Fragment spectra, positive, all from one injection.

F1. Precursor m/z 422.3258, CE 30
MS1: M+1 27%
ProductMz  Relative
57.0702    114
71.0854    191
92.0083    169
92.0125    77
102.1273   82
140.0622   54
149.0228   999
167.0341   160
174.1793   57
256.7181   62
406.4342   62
C25H44NO4+; most likely C25H40O4 as [M+NH4]+. No structure assigned. It comes off at 30.7 min.
Peak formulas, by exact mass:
  167.0341 C8H7O4+
  149.0228 C8H5O3+
  71.0854 C5H11+
  57.0702 C4H9+

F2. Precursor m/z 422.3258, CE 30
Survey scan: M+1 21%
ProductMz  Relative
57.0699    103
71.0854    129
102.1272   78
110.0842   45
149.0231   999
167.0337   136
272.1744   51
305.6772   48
C25H44NO4+; most likely C25H40O4 as [M+NH4]+. No structure assigned. Class: Benzene and substituted derivatives. It comes off at 31.0 min.
Peak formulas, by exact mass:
  167.0337 C8H7O4+
  149.0231 C8H5O3+
  71.0854 C5H11+
  57.0699 C4H9+

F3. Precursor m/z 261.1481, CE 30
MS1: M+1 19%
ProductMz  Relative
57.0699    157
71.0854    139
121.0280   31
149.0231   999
Ion formula C16H21O3+; adduct and structure open. Class: Benzene and substituted derivatives. It comes off at 30.7 min.
Peak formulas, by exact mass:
  149.0231 C8H5O3+
  71.0854 C5H11+
  57.0699 C4H9+

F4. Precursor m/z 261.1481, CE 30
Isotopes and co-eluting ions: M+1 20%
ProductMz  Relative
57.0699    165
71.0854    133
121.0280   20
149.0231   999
Ion formula C16H21O3+; adduct and structure open. Class: Benzene and substituted derivatives. It comes off at 30.8 min.
Peak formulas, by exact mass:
  149.0231 C8H5O3+
  71.0854 C5H11+
  57.0699 C4H9+

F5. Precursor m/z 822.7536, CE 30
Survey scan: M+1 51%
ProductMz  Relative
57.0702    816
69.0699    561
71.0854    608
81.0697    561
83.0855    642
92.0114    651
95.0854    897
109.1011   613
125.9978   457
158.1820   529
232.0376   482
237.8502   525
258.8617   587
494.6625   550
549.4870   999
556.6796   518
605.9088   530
Ion formula probably C51H100NO6+. It comes off at 30.6 min.
Peak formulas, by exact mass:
  549.4870 C35H65O4+
  109.1011 C8H13+
  95.0854 C7H11+
  83.0855 C6H11+
  81.0697 C6H9+
  71.0854 C5H11+
  69.0699 C5H9+
  57.0702 C4H9+

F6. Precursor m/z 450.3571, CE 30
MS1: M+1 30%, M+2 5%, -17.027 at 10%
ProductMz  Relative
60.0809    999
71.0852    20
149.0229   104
Ion formula C27H48NO4+; adduct and structure open. It comes off at 30.8 min.
Peak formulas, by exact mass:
  149.0229 C8H5O3+
  60.0809 C3H10N+

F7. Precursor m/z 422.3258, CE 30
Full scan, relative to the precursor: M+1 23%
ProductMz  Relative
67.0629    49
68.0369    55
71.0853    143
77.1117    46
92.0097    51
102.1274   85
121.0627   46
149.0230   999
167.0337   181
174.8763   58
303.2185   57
C25H44NO4+; most likely C25H40O4 as [M+NH4]+. No structure assigned. Class: Benzene and substituted derivatives. It comes off at 30.5 min.
Peak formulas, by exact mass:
  167.0337 C8H7O4+
  149.0230 C8H5O3+
  71.0853 C5H11+

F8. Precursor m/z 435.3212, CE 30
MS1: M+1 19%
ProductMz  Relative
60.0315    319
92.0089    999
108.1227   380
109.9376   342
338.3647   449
Unassigned. It comes off at 30.8 min.

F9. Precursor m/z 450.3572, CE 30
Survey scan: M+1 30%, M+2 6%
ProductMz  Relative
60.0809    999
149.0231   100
Ion formula C27H48NO4+; adduct and structure open. It comes off at 30.4 min.
Peak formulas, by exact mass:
  149.0231 C8H5O3+
  60.0809 C3H10N+

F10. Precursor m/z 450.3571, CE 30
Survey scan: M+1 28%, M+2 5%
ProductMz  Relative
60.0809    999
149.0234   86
Ion formula C27H48NO4+; adduct and structure open. It comes off at 30.5 min.
Peak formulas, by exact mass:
  149.0234 C8H5O3+
  60.0809 C3H10N+

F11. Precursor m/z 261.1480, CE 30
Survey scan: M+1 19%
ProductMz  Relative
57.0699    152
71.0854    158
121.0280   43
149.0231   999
Ion formula C16H21O3+; adduct and structure open. It comes off at 30.5 min.
Peak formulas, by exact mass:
  149.0231 C8H5O3+
  121.0280 C7H5O2+
  71.0854 C5H11+
  57.0699 C4H9+

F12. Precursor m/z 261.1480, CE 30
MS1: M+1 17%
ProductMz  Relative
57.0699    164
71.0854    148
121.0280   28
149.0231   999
Ion formula C16H21O3+; adduct and structure open. Class: Benzene and substituted derivatives. It comes off at 30.9 min.
Peak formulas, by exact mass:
  149.0231 C8H5O3+
  71.0854 C5H11+
  57.0699 C4H9+

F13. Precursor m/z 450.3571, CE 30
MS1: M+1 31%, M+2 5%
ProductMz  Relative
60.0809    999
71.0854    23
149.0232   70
Ion formula C27H48NO4+; adduct and structure open. It comes off at 30.6 min.
Peak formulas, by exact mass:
  149.0232 C8H5O3+
  60.0809 C3H10N+

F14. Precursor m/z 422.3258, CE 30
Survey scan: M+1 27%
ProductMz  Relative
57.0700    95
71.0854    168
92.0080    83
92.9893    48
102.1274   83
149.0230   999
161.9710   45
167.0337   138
C25H44NO4+; most likely C25H40O4 as [M+NH4]+. No structure assigned. Class: Benzene and substituted derivatives. It comes off at 30.8 min.
Peak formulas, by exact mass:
  167.0337 C8H7O4+
  149.0230 C8H5O3+
  71.0854 C5H11+
  57.0700 C4H9+

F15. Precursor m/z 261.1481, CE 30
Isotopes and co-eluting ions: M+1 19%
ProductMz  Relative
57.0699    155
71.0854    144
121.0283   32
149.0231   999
Ion formula C16H21O3+; adduct and structure open. Class: Benzene and substituted derivatives. It comes off at 30.6 min.
Peak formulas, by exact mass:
  149.0231 C8H5O3+
  71.0854 C5H11+
  57.0699 C4H9+

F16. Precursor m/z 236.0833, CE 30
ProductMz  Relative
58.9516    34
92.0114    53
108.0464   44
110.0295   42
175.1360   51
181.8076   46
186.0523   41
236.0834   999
Not annotated. It comes off at 30.5 min.

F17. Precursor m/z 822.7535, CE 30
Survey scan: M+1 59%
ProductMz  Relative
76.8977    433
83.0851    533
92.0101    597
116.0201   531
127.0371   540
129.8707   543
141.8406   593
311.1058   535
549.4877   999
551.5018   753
[M+NH4]+ of TG 48:1, C51H96O6 (rule-based lipid annotation). Sum composition; the individual chains are not resolved. It comes off at 30.8 min.
Peak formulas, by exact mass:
  551.5018 C35H67O4+
  549.4877 C35H65O4+
  83.0851 C6H11+

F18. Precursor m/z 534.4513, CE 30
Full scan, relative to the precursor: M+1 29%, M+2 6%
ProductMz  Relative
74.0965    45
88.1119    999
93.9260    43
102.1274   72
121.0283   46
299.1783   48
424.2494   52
Formula only (level 4): ion C33H60NO4+; adduct uncertain. It comes off at 30.7 min.
Peak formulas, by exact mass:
  121.0283 C7H5O2+
  102.1274 C6H16N+
  88.1119 C5H14N+
  74.0965 C4H12N+

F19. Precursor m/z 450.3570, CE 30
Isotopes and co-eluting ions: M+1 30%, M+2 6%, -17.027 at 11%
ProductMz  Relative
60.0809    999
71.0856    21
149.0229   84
Ion formula C27H48NO4+; adduct and structure open. It comes off at 30.7 min.
Peak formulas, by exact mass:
  149.0229 C8H5O3+
  60.0809 C3H10N+

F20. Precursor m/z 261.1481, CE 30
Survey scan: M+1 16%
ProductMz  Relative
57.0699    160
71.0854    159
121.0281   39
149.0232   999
Ion formula C16H21O3+; adduct and structure open. Class: Benzene and substituted derivatives. It comes off at 30.3 min.
Peak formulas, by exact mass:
  149.0232 C8H5O3+
  71.0854 C5H11+
  57.0699 C4H9+

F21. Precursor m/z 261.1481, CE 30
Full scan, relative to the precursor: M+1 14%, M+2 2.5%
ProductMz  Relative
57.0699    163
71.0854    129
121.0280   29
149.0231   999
Ion formula C16H21O3+; adduct and structure open. Class: Benzene and substituted derivatives. It comes off at 31.1 min.
Peak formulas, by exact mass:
  149.0231 C8H5O3+
  71.0854 C5H11+
  57.0699 C4H9+

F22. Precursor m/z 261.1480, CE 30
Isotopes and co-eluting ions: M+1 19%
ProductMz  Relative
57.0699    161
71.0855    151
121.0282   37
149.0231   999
Ion formula C16H21O3+; adduct and structure open. It comes off at 31.0 min.
Peak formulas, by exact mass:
  149.0231 C8H5O3+
  71.0855 C5H11+
  57.0699 C4H9+

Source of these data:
Organism or sample type: Mus musculus
Instrument: Thermo Q Exactive Orbitrap
Preparation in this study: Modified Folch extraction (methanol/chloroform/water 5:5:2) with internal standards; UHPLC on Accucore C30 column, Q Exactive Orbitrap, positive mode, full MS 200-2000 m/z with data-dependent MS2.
Run details: strain: 3T3-L1; genotype: wild type; material: differentiated adipocytes (cultured cells); dose: 100 uM; treatment: even-chain fatty acid mix (FA 16:0, FA 16:1(9Z)); time: 96 h
Title: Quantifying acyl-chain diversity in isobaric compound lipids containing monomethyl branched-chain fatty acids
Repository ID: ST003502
